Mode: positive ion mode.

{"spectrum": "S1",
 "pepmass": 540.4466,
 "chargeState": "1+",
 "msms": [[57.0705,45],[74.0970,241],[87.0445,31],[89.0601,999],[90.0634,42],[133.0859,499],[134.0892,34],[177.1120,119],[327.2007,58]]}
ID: Ion formula C28H62NO8+; adduct and structure open. Likely class: Organooxygen compounds. (p = 0.94). Elutes at 10.1 min.
Annotated peaks: 327.2007 = C14H31O8+ | 57.0705 = C4H9+

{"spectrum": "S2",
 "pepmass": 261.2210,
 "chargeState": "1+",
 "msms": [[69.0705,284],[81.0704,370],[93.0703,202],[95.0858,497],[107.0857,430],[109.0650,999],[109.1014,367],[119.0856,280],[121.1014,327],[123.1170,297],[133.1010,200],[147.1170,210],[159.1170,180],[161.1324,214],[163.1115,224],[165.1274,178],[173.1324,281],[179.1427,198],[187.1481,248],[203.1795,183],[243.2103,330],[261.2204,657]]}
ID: Ion formula C18H29O+; adduct and structure open. (p = 1.00). Elutes at 10.1 min.
Annotated peaks: 261.2204 = C18H29O+ (precursor) | 243.2103 = C18H27+ (H2O lost) | 203.1795 = C15H23+ (C3H6O lost) | 187.1481 = C14H19+ (C4H10O lost) | 179.1427 = C12H19O+ (C6H10 lost) | 165.1274 = C11H17O+ (C7H12 lost) | 163.1115 = C11H15O+ (C7H14 lost) | 161.1324 = C12H17+ | 123.1170 = C9H15+ | 119.0856 = C9H11+ | 109.1014 = C8H13+ | 109.0650 = C7H9O+ | 107.0857 = C8H11+ | 95.0858 = C7H11+ | 93.0703 = C7H9+ | 81.0704 = C6H9+ | 69.0705 = C5H9+

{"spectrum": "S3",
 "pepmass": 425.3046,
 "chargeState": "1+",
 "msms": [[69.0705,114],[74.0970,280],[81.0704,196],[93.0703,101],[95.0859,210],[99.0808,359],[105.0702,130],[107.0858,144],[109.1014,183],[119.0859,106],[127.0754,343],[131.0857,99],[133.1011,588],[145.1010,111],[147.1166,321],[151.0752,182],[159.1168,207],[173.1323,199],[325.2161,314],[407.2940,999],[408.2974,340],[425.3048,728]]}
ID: Ion formula C28H41O3+; adduct and structure open. (p = 0.96). Elutes at 10.1 min.
Annotated peaks: 425.3048 = C28H41O3+ (precursor) | 407.2940 = C28H39O2+ (H2O lost) | 325.2161 = C22H29O2+ | 151.0752 = C9H11O2+ | 127.0754 = C7H11O2+ | 119.0859 = C9H11+ | 109.1014 = C8H13+ | 107.0858 = C8H11+ | 105.0702 = C8H9+ | 99.0808 = C6H11O+ | 95.0859 = C7H11+ | 93.0703 = C7H9+ | 81.0704 = C6H9+ | 69.0705 = C5H9+

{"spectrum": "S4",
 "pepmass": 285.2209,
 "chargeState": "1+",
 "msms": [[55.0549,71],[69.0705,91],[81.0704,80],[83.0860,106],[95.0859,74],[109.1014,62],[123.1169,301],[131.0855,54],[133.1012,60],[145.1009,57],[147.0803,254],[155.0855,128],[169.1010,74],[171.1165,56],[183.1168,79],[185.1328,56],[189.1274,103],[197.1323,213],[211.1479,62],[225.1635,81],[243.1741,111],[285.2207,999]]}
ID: Ion formula C20H29O+; adduct and structure open. Likely class: Prenol lipids. (p = 1.00). Elutes at 10.2 min.
Annotated peaks: 285.2207 = C20H29O+ (precursor) | 243.1741 = C17H23O+ (C3H6 lost) | 225.1635 = C17H21+ (C3H8O lost) | 211.1479 = C16H19+ (C4H10O lost) | 197.1323 = C15H17+ (C5H12O lost) | 189.1274 = C13H17O+ (C7H12 lost) | 185.1328 = C14H17+ | 183.1168 = C14H15+ | 169.1010 = C13H13+ | 155.0855 = C12H11+ | 147.0803 = C10H11O+ | 123.1169 = C9H15+ | 109.1014 = C8H13+ | 95.0859 = C7H11+ | 83.0860 = C6H11+ | 81.0704 = C6H9+ | 69.0705 = C5H9+ | 55.0549 = C4H7+

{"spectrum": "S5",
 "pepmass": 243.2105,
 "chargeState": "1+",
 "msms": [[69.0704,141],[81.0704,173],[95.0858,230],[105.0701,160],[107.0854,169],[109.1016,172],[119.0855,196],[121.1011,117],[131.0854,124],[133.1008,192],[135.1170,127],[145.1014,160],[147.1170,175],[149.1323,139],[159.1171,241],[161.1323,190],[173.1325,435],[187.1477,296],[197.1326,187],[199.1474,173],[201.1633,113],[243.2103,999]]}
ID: Ion formula C18H27+; adduct and structure open. (p = 1.00). Elutes at 10.1 min.
Annotated peaks: 243.2103 = C18H27+ (precursor) | 201.1633 = C15H21+ (C3H6 lost) | 199.1474 = C15H19+ (C3H8 lost) | 187.1477 = C14H19+ (C4H8 lost) | 161.1323 = C12H17+ (C6H10 lost) | 149.1323 = C11H17+ (C7H10 lost) | 119.0855 = C9H11+ | 109.1016 = C8H13+ | 107.0854 = C8H11+ | 105.0701 = C8H9+ | 95.0858 = C7H11+ | 81.0704 = C6H9+ | 69.0704 = C5H9+
Candidates, with the chance of each: CC(=CCO)C1=CC2=C(CCCC1)CCCC2(C)C as [M+H-H2O]+ (0.06) | CC1=CCC2(O)C(C)(C)C3CC1C2(C)CC3=C(C)C as [M+H-H2O]+ (0.04) | C=C1C=C2CCC3CCCC2(C3C)C2C1C2(C)C as [M+H]+ (0.03) | none of these (0.87)

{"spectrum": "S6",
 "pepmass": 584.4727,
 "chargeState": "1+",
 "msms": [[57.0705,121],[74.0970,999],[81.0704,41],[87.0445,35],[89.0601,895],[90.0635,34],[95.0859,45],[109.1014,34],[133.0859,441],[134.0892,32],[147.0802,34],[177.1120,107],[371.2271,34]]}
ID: Ion formula C30H66NO9+; adduct and structure open. Likely class: Organooxygen compounds. (p = 0.97). Elutes at 10.1 min.
Annotated peaks: 177.1120 = C8H17O4+ | 95.0859 = C7H11+ | 89.0601 = C4H9O2+ | 81.0704 = C6H9+ | 57.0705 = C4H9+

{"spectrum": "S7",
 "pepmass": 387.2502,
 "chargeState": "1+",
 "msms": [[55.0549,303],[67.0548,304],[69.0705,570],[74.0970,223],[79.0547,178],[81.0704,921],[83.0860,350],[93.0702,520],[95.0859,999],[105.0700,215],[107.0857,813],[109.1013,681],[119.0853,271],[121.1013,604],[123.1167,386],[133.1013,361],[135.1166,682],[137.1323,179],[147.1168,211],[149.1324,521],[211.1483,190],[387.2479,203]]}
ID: Ion C22H36NaO4+, likely [M+Na]+ of C22H36O4; structure open. (p = 0.95). Elutes at 10.2 min.
Annotated peaks: 387.2479 = C22H36NaO4+ (precursor) | 211.1483 = C16H19+ | 149.1324 = C11H17+ | 137.1323 = C10H17+ | 123.1167 = C9H15+ | 119.0853 = C9H11+ | 109.1013 = C8H13+ | 107.0857 = C8H11+ | 105.0700 = C8H9+ | 95.0859 = C7H11+ | 93.0702 = C7H9+ | 83.0860 = C6H11+ | 81.0704 = C6H9+ | 79.0547 = C6H7+ | 69.0705 = C5H9+ | 67.0548 = C5H7+ | 55.0549 = C4H7+

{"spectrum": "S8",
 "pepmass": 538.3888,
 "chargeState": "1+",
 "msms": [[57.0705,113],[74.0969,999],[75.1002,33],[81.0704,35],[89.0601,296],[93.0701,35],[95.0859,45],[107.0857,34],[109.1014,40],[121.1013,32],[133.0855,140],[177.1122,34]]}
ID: Ion formula C34H52NO4+; adduct and structure open. (p = 0.98). Elutes at 10.1 min.
Annotated peaks: 95.0859 = C7H11+ | 57.0705 = C4H9+

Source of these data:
Source given for the study: environmental samples
Instrument: Q Exactive HF
Preparation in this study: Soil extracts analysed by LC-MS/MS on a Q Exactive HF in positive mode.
Method: positive mode LC-MS/MS, Q Exactive HF
Setting: forest
Material: forest soil
Title: Tuebingen Forest Soil Meta-Metabolome
Accession: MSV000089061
